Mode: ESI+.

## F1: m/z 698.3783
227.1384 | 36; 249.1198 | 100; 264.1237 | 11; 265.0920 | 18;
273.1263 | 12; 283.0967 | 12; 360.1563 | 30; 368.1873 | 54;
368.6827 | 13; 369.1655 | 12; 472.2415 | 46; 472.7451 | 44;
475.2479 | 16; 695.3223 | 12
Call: No confident match or formula. Retention 1.9 min.

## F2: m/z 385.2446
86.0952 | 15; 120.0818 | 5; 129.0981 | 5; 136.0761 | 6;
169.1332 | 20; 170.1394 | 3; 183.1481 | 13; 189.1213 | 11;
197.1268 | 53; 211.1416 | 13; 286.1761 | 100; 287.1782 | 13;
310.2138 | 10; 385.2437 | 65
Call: Ion C18H33N4O5+, likely [M+H]+ of C18H32N4O5; structure open. Retention 2.1 min.
Peaks: 86.0952 C5H12N+; 136.0761 C8H10NO+; 169.1332 C9H17N2O+; 183.1481 C10H19N2O+; 189.1213 C8H17N2O3+; 197.1268 C10H17N2O2+; 286.1761 C13H24N3O4+ loss of C5H9NO; 385.2437 C18H33N4O5+ (precursor)
Ranked candidates for C18H32N4O5 [M+H]+: CC(C)CC(NC(=O)C1CCCN1C(=O)C(N)C(C)C)C(=O)NCC(=O)O (in silico): 0.15; CCC(C)C(NC(=O)C1CCCN1C(=O)C(N)C(C)C)C(=O)NCC(=O)O (in silico): 0.04; something else: 0.81

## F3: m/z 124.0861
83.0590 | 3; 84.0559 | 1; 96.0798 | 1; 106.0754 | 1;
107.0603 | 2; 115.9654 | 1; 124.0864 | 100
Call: Composition C6H10N3+; not identified further. Likely class: Diazines. Retention 9.8 min.
Peaks: 83.0590 C4H7N2+ loss of C2H3N; 84.0559 C3H6N3+ loss of C3H4; 107.0603 C6H7N2+ loss of NH3; 124.0864 C6H10N3+ (precursor)

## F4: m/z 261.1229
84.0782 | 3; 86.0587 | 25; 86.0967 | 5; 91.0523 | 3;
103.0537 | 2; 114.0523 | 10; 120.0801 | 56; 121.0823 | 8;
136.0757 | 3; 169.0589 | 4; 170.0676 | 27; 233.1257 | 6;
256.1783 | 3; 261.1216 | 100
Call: Composition C14H17N2O3+; not identified further. Likely class: Carboxylic acids and derivatives. Retention 2.4 min.
Peaks: 86.0587 C4H8NO+; 86.0967 C5H12N+; 103.0537 C8H7+; 136.0757 C8H10NO+; 169.0589 C7H9N2O3+ loss of C7H8; 170.0676 C7H10N2O3+•; 261.1216 C14H17N2O3+ (precursor)

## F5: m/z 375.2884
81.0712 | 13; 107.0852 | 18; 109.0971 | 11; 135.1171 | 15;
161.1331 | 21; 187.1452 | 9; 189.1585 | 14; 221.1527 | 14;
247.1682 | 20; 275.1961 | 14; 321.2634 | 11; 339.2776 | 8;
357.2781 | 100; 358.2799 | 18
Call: Composition C24H39O3+; not identified further. Likely class: Steroids and steroid derivatives. Retention 3.7 min.
Peaks: 107.0852 C8H11+; 135.1171 C10H15+; 161.1331 C12H17+; 221.1527 C14H21O2+; 247.1682 C16H23O2+; 357.2781 C24H37O2+ loss of H2O

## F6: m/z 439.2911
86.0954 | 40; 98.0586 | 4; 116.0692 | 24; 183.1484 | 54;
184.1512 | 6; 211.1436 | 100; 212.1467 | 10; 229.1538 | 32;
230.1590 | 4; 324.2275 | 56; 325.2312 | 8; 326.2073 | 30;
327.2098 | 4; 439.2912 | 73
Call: Ion C22H39N4O5+, likely [M+H]+ of C22H38N4O5; structure open. Likely class: Polypeptides. Retention 2.6 min.
Peaks: 86.0954 C5H12N+; 183.1484 C10H19N2O+; 211.1436 C11H19N2O2+; 229.1538 C11H21N2O3+; 324.2275 C17H30N3O3+; 326.2073 C16H28N3O4+; 439.2912 C22H39N4O5+ (precursor)
Ranked candidates for C22H38N4O5 [M+H]+: CC(C)CC(N)C(=O)N1CCCC1C(=O)NC(CC(C)C)C(=O)N1CCCC1C(=O)O (in silico): 0.07; CCC(C)C(N)C(=O)N1CCCC1C(=O)NC(CC(C)C)C(=O)N1CCCC1C(=O)O (in silico): 0.04; CCC(C)C(NC(=O)C1CCCN1C(=O)C(N)CC(C)C)C(=O)N1CCCC1C(=O)O (in silico): 0.03; something else: 0.86

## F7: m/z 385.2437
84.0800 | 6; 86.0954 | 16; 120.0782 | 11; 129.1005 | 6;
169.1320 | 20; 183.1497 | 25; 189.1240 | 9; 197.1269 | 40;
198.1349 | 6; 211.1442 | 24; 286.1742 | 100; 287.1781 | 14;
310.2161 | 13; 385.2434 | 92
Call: Ion C18H33N4O5+, likely [M+H]+ of C18H32N4O5; structure open. Likely class: Polypeptides. Retention 2.1 min.
Peaks: 84.0800 C5H10N+; 86.0954 C5H12N+; 169.1320 C9H17N2O+; 183.1497 C10H19N2O+; 189.1240 C8H17N2O3+; 197.1269 C10H17N2O2+; 211.1442 C11H19N2O2+; 286.1742 C13H24N3O4+ loss of C5H9NO; 385.2434 C18H33N4O5+ (precursor)
Ranked candidates for C18H32N4O5 [M+H]+: CC(C)CC(NC(=O)C1CCCN1C(=O)C(N)C(C)C)C(=O)NCC(=O)O (in silico): 0.15; CCC(C)C(NC(=O)C1CCCN1C(=O)C(N)C(C)C)C(=O)NCC(=O)O (in silico): 0.04; something else: 0.81

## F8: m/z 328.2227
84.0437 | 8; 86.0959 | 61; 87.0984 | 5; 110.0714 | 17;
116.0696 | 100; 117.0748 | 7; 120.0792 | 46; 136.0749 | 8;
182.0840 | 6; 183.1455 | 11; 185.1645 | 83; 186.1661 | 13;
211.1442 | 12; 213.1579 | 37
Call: Ion C16H30N3O4+, likely [M+H]+ of C16H29N3O4; structure open. Retention 2.1 min.
Peaks: 84.0437 C4H6NO+; 86.0959 C5H12N+; 110.0714 C5H8N3+; 116.0696 C5H10NO2+; 136.0749 C8H10NO+; 185.1645 C10H21N2O+; 211.1442 C11H19N2O2+; 213.1579 C11H21N2O2+
Ranked candidates for C16H29N3O4 [M+H]+: Val-Leu-Pro, CC(C)CC(NC(=O)C(N)C(C)C)C(=O)N1CCCC1C(=O)O: 0.04; Leu-Val-Pro, CC(C)CC(N)C(=O)NC(C(=O)N1CCCC1C(=O)O)C(C)C: 0.04; Val-Ile-Pro, CCC(C)C(NC(=O)C(N)C(C)C)C(=O)N1CCCC1C(=O)O: 0.03; Ile-Val-Pro, CCC(C)C(N)C(=O)NC(C(=O)N1CCCC1C(=O)O)C(C)C: 0.03; something else: 0.86

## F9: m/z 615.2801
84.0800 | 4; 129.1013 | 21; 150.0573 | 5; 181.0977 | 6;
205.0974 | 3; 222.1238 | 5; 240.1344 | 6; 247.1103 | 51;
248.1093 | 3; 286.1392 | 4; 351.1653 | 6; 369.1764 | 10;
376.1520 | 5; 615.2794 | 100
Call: Ion C26H43N6O9S+, likely [M+H]+ of C26H42N6O9S; structure open. Retention 1.5 min.
Peaks: 84.0800 C5H10N+; 129.1013 C6H13N2O+; 150.0573 C5H12NO2S+; 181.0977 C9H13N2O2+; 205.0974 C11H13N2O2+; 222.1238 C11H16N3O2+; 240.1344 C11H18N3O3+; 248.1093 C14H18NOS+; 286.1392 C12H20N3O5+; 615.2794 C26H43N6O9S+ (precursor)
Ranked candidates for C26H42N6O9S [M+H]+: CSCCC(NC(=O)C1CCCN1C(=O)C(CCC(=O)O)NC(=O)C(CCCCN)NC(=O)C1CCC(=O)N1)C(=O)O (in silico): 0.23; something else: 0.77

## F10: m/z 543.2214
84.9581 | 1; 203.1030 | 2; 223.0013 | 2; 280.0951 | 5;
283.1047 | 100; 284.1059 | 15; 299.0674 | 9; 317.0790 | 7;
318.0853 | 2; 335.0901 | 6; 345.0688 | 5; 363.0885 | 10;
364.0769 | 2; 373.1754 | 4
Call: Composition C28H32N4NaO6+; not identified further. Retention 1.6 min.

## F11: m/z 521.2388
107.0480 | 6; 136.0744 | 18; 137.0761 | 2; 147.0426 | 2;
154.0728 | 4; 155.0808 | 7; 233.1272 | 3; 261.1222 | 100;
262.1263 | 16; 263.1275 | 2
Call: Composition C28H33N4O6+; not identified further. Likely class: Carboxylic acids and derivatives. Retention 1.5 min.
Peaks: 107.0480 C7H7O+; 136.0744 C8H10NO+; 155.0808 C7H11N2O2+; 261.1222 C14H17N2O3+

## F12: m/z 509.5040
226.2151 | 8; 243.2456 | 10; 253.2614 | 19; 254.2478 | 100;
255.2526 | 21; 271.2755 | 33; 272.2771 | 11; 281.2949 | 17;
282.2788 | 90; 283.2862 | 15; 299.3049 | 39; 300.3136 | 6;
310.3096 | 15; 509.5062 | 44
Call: Ion C32H65N2O2+, likely [M+H]+ of C32H64N2O2; structure open. Likely class: Fatty Acyls. Retention 9.3 min.
Peaks: 226.2151 C14H28NO+; 253.2614 C16H33N2+; 254.2478 C16H32NO+; 271.2755 C16H35N2O+; 281.2949 C18H37N2+; 282.2788 C18H36NO+; 299.3049 C18H39N2O+; 310.3096 C20H40NO+; 509.5062 C32H65N2O2+ (precursor)
Ranked candidates for C32H64N2O2 [M+H]+: N-[2-(tetradecanoylamino)ethyl]hexadecanamide, CCCCCCCCCCCCCCCC(=O)NCCNC(=O)CCCCCCCCCCCCC: 0.50; something else: 0.50

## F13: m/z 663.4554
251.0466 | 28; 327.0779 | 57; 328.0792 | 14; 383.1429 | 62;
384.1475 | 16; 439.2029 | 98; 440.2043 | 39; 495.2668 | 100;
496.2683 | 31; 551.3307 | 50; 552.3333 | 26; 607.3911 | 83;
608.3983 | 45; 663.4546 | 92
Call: C42H63O4P, seen as [M+H]+. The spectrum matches Tris(2,4-di-tert-butylphenyl)phosphate, CC(C)(C)c1ccc(OP(=O)(Oc2ccc(C(C)(C)C)cc2C(C)(C)C)Oc2ccc(C(C)(C)C)cc2C(C)(C)C)c(C(C)(C)C)c1 (MSI level 2). Retention 9.6 min.
Peaks: 439.2029 C26H32O4P+; 495.2668 C30H40O4P+; 551.3307 C34H48O4P+; 552.3333 C34H49O4P+•; 607.3911 C38H56O4P+ loss of C4H8; 608.3983 C38H57O4P+•; 663.4546 C42H64O4P+ (precursor)

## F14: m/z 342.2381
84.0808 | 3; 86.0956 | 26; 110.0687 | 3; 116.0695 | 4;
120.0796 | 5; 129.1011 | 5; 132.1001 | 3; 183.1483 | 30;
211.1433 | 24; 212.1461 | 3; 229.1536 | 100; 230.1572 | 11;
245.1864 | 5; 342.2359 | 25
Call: diprotin A, CCC(C)C(N)C(=O)N1CCCC1C(=O)NC(C(=O)O)C(C)CC or a close isomer (C17H31N3O4, [M+H]+). Likely class: Carboxylic acids and derivatives. Retention 2.5 min.
Peaks: 86.0956 C5H12N+; 116.0695 C5H10NO2+; 129.1011 C6H13N2O+; 183.1483 C10H19N2O+; 211.1433 C11H19N2O2+; 229.1536 C11H21N2O3+; 245.1864 C12H25N2O3+ loss of C5H7NO; 342.2359 C17H32N3O4+ (precursor)
Ranked candidates for C17H31N3O4 [M+H]+: diprotin A, CCC(C)C(N)C(=O)N1CCCC1C(=O)NC(C(=O)O)C(C)CC: 0.19; Leu-Pro-Ile, CCC(C)C(NC(=O)C1CCCN1C(=O)C(N)CC(C)C)C(=O)O: 0.07; Ile-Pro-Leu, CCC(C)C(N)C(=O)N1CCCC1C(=O)NC(CC(C)C)C(=O)O: 0.06; Leu-Pro-Leu, CC(C)CC(N)C(=O)N1CCCC1C(=O)NC(CC(C)C)C(=O)O: 0.05; something else: 0.63

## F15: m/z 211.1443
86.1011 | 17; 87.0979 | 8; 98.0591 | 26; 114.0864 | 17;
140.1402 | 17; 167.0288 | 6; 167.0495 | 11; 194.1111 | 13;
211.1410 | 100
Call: Unknown. Retention 4.5 min.

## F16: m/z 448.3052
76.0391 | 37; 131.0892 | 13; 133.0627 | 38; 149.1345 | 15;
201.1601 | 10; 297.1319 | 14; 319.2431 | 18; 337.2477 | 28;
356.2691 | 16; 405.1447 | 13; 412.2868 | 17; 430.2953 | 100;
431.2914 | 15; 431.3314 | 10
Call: Composition C26H42NO5+; not identified further. Likely class: Steroids and steroid derivatives. Retention 3.3 min.
Peaks: 76.0391 C2H6NO2+; 319.2431 C24H31+; 356.2691 C24H36O2+•; 430.2953 C26H40NO4+ loss of H2O

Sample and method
Species named by the depositors: Homo sapiens
MS platform: maXis
Run details: material: culture supernatant; setting: anaerobic; extract: SPE, 100% methanol elution; strain: Coprobacillus sp. D6 (29 1); medium: brain heart infusion broth; method: C18 reverse phase, positive ESI, maXis Impact HD
Dataset: HMP cultures full set
Keywords: bacteria, cultures, gut
